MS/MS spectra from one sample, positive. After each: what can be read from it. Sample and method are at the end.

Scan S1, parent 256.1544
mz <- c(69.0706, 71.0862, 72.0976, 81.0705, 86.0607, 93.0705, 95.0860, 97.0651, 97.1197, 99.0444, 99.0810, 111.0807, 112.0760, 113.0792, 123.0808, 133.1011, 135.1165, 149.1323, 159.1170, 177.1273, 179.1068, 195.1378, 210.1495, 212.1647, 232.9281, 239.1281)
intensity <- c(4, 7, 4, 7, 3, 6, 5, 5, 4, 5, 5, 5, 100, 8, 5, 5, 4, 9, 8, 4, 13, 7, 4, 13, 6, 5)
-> Peaks explained: 212.1647 C12H22NO2+, 179.1068 C11H15O2+, 159.1170 C12H15+, 149.1323 C11H17+, 112.0760 C6H10NO+, 81.0705 C6H9+. Ion formula probably C13H22NO4+. Retention time: 3.5 min.

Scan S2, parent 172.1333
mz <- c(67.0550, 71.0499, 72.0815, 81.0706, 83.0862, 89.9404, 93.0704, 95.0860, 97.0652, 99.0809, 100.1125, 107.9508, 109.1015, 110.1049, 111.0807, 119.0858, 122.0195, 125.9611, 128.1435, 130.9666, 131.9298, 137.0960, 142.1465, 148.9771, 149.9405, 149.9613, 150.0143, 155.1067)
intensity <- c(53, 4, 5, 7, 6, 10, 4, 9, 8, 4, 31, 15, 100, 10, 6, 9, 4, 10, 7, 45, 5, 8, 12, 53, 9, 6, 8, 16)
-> Fragment formulas: 155.1067 C9H15O2+, 119.0858 C9H11+, 109.1015 C8H13+, 97.0652 C6H9O+, 95.0860 C7H11+, 67.0550 C5H7+. Ion formula C9H18NO2+; adduct and structure open. Retention time: 2.2 min.

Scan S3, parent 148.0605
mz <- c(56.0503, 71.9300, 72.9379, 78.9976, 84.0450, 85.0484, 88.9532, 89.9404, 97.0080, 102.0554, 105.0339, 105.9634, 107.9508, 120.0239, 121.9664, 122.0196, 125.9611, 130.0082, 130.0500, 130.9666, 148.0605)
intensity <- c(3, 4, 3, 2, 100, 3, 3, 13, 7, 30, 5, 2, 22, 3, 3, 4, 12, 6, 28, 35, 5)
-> Fragment formulas: 102.0554 C4H8NO2+, 84.0450 C4H6NO+. [M+H]+ of C5H9NO4: glutamic acid, NC(CCC(=O)O)C(=O)O. Class: Carboxylic acids and derivatives. Retention time: 1.5 min.
Candidates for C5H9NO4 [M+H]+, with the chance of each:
  glutamic acid, NC(CCC(=O)O)C(=O)O 94%
  other 6%

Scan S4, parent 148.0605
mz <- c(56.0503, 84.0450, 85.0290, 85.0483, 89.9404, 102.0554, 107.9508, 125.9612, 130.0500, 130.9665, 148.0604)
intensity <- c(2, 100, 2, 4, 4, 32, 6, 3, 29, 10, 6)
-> Fragment formulas: 130.0500 C5H8NO3+, 102.0554 C4H8NO2+, 85.0290 C4H5O2+, 84.0450 C4H6NO+, 56.0503 C3H6N+. C5H9NO4, seen as [M+H]+. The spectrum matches glutamic acid, NC(CCC(=O)O)C(=O)O (MSI level 2). Class: Organic acids and derivatives / Carboxylic acids and derivatives. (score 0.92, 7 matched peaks). Retention time: 0.8 min.

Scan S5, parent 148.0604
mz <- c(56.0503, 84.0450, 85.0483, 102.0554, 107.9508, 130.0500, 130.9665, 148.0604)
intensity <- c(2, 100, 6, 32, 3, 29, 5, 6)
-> The precursor loses CH2O2 (formic acid (or H2O + CO)) to 102.0554. Level 2: glutamic acid | C5H9NO4 | [M+H]+ | NC(CCC(=O)O)C(=O)O. Belongs to Organic acids and derivatives > Carboxylic acids and derivatives. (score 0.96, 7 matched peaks). Retention time: 0.6 min.

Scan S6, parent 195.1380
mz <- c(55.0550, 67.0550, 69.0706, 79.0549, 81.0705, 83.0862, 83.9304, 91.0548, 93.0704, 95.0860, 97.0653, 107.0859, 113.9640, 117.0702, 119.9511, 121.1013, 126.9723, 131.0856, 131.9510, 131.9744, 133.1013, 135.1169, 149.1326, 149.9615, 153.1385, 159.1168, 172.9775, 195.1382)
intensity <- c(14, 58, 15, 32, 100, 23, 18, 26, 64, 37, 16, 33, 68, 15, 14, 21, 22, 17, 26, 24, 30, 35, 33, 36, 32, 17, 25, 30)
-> Peaks explained: 93.0704 C7H9+, 81.0705 C6H9+, 67.0550 C5H7+. Ion formula C12H19O2+; adduct and structure open. Retention time: 3.8 min.

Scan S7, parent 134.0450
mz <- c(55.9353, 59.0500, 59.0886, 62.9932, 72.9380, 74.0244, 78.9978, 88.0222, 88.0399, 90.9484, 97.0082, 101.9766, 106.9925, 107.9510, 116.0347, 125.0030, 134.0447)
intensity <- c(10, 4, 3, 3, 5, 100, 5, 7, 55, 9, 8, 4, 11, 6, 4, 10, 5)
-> Peaks explained: 88.0399 C3H6NO2+, 74.0244 C2H4NO2+, 59.0500 C3H7O+. [M+H]+ of C4H7NO4: Aspartic acid, NC(CC(=O)O)C(=O)O. Class: Carboxylic acids and derivatives. Retention time: 1.7 min.
Candidates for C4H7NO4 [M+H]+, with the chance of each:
  Aspartic acid, NC(CC(=O)O)C(=O)O 95%
  other 5%

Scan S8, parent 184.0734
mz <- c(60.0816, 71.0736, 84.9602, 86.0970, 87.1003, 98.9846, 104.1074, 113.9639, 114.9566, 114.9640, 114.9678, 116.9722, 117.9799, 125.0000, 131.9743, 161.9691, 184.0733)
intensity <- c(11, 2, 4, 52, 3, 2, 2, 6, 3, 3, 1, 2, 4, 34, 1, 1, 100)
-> Peaks explained: 125.0000 C2H6O4P+, 86.0970 C5H12N+. [M+H]+ of Phosphocholine (C5H14NO4P); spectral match. C[N+](C)(C)CCOP(=O)([O-])O. Compound class: Organonitrogen compounds. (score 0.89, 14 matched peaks). Retention time: 0.5 min.

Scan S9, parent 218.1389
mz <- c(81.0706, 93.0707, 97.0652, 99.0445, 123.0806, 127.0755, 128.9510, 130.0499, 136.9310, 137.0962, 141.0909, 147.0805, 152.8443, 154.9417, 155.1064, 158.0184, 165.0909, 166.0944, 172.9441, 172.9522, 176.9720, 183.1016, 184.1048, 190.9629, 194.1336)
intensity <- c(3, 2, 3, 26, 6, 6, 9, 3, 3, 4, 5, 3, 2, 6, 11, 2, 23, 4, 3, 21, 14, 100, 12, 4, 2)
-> Main product ions: 183.1016 C10H15O3+, 165.0909 C10H13O2+, 99.0445 C5H7O2+. Likely formula C10H16O4 ([M+NH4]+, ion C10H20NO4+). Retention time: 1.6 min.
Candidates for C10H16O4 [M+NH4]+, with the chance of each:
  6,9-dioxo-decanoic acid, CC(=O)CCC(=O)CCCCC(=O)O 29%
  other 71%

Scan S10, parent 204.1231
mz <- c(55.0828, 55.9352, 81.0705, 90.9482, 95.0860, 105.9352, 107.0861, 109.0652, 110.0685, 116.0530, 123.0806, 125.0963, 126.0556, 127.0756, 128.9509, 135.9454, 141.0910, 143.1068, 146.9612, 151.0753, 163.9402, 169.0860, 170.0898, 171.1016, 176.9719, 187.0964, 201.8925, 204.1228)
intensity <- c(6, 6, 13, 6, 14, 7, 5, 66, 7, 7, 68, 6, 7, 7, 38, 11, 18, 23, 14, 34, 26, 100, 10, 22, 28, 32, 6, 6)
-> Fragment formulas: 169.0860 C9H13O3+, 123.0806 C8H11O+, 109.0652 C7H9O+. Likely formula C9H14O4 ([M+NH4]+, ion C9H18NO4+). Retention time: 2.3 min.

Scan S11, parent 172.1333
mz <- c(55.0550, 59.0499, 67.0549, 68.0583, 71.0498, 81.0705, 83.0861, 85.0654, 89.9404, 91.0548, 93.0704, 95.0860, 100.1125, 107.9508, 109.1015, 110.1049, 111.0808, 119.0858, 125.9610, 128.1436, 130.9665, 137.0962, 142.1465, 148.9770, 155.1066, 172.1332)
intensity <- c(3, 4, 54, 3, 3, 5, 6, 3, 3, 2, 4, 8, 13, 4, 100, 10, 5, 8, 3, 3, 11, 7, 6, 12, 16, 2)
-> Main product ions: 109.1015 C8H13+, 67.0549 C5H7+. Ion formula C9H18NO2+; adduct and structure open. May be an in-source fragment. Retention time: 2.4 min.

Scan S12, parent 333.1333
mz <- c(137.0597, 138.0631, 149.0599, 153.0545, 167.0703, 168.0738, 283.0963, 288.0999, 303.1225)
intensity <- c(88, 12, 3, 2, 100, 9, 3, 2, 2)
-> Main product ions: 167.0703 C9H11O3+, 137.0597 C8H9O2+. Ion formula C18H21O6+; adduct and structure open. Retention time: 1.9 min.

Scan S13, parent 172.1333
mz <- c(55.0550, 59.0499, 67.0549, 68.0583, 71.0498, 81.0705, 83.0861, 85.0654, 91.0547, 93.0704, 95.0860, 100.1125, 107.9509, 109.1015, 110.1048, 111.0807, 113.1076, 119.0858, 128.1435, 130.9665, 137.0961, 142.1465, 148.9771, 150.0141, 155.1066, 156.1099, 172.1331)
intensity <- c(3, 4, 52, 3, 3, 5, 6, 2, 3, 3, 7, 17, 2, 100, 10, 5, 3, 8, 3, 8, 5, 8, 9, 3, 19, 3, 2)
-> Fragment formulas: 109.1015 C8H13+, 67.0549 C5H7+. Likely formula C9H14O2 ([M+NH4]+, ion C9H18NO2+). Retention time: 2.7 min.

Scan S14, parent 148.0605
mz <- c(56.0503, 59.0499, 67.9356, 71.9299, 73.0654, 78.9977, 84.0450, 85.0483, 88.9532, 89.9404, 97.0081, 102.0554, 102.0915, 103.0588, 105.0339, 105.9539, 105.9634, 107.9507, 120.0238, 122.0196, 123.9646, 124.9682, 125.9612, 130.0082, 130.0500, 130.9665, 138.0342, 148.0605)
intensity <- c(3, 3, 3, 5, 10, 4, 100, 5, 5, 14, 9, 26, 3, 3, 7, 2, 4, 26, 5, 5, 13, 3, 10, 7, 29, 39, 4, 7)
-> Assigned ions: 130.0500 C5H8NO3+, 102.0554 C4H8NO2+, 84.0450 C4H6NO+, 73.0654 C4H9O+. [M+H]+ of C5H9NO4: glutamic acid, NC(CCC(=O)O)C(=O)O. Class: Carboxylic acids and derivatives. Retention time: 2.3 min.
Candidates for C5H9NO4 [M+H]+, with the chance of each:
  glutamic acid, NC(CCC(=O)O)C(=O)O 93%
  other 7%

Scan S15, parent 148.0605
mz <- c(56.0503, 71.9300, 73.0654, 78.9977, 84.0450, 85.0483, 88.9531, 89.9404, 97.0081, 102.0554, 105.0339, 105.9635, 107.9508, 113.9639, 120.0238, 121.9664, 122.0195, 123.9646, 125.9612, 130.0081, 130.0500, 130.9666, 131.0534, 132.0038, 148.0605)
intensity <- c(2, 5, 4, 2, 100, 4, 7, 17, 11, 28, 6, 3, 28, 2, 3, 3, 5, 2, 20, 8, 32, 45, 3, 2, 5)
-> Peaks explained: 130.0500 C5H8NO3+, 84.0450 C4H6NO+. [M+H]+ of C5H9NO4: glutamic acid, NC(CCC(=O)O)C(=O)O. Class: Carboxylic acids and derivatives. Retention time: 1.9 min.
Candidates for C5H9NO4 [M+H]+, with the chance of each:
  glutamic acid, NC(CCC(=O)O)C(=O)O 94%
  other 6%

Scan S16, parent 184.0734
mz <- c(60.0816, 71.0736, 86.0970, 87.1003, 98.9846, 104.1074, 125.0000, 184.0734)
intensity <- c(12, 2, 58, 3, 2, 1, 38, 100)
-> Peaks explained: 125.0000 C2H6O4P+, 86.0970 C5H12N+, 60.0816 C3H10N+. Ion formula C5H15NO4P+; adduct and structure open. Retention time: 0.3 min.

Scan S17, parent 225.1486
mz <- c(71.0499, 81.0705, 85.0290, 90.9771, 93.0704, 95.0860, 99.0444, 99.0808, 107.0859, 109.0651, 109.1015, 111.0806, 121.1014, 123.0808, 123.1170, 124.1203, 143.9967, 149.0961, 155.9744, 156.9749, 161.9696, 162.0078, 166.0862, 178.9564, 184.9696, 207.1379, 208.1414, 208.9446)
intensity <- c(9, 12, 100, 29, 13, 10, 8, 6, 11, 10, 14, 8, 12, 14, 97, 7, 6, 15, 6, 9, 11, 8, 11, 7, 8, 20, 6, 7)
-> Main product ions: 207.1379 C13H19O2+, 149.0961 C10H13O+, 123.1170 C9H15+, 123.0808 C8H11O+, 109.1015 C8H13+, 85.0290 C4H5O2+. Ion formula C13H21O3+; adduct and structure open. Retention time: 2.3 min.

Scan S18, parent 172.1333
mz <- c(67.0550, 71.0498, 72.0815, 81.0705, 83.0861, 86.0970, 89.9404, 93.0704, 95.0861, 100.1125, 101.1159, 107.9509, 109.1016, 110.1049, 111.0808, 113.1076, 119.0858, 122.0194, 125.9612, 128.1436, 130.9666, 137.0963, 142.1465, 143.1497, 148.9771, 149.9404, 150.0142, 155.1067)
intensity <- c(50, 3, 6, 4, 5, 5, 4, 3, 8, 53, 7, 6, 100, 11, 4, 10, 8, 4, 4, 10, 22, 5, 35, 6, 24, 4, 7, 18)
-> Main product ions: 109.1016 C8H13+, 67.0550 C5H7+. Ion formula C9H18NO2+; adduct and structure open. Retention time: 2.9 min.

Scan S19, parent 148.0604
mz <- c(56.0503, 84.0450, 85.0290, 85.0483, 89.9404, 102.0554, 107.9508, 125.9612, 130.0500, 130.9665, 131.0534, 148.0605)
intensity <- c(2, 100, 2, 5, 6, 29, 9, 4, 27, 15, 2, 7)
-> Main product ions: 102.0554 C4H8NO2+, 84.0450 C4H6NO+. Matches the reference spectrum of glutamic acid. Formula C5H9NO4, ion [M+H]+, structure NC(CCC(=O)O)C(=O)O. Belongs to Organic acids and derivatives / Carboxylic acids and derivatives. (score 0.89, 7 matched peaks). Retention time: 1.0 min.

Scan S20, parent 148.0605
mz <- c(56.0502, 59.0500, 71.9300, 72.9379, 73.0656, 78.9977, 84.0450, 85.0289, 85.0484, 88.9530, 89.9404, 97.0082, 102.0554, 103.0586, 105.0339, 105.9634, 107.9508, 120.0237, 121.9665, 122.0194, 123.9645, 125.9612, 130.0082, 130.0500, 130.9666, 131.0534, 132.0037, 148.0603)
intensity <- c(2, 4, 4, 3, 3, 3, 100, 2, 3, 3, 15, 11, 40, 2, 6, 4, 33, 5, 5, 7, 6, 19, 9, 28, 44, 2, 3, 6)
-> [M+H]+ of C5H9NO4: glutamic acid, NC(CCC(=O)O)C(=O)O. Class: Carboxylic acids and derivatives. Retention time: 2.0 min.
Candidates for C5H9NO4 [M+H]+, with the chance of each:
  glutamic acid, NC(CCC(=O)O)C(=O)O 94%
  other 6%

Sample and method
Source: Homo sapiens
MS platform: Q Exactive
Study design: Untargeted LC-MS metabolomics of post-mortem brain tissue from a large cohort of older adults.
This injection: material: brain tissue
Project: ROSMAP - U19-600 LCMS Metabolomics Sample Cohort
Tags: brain
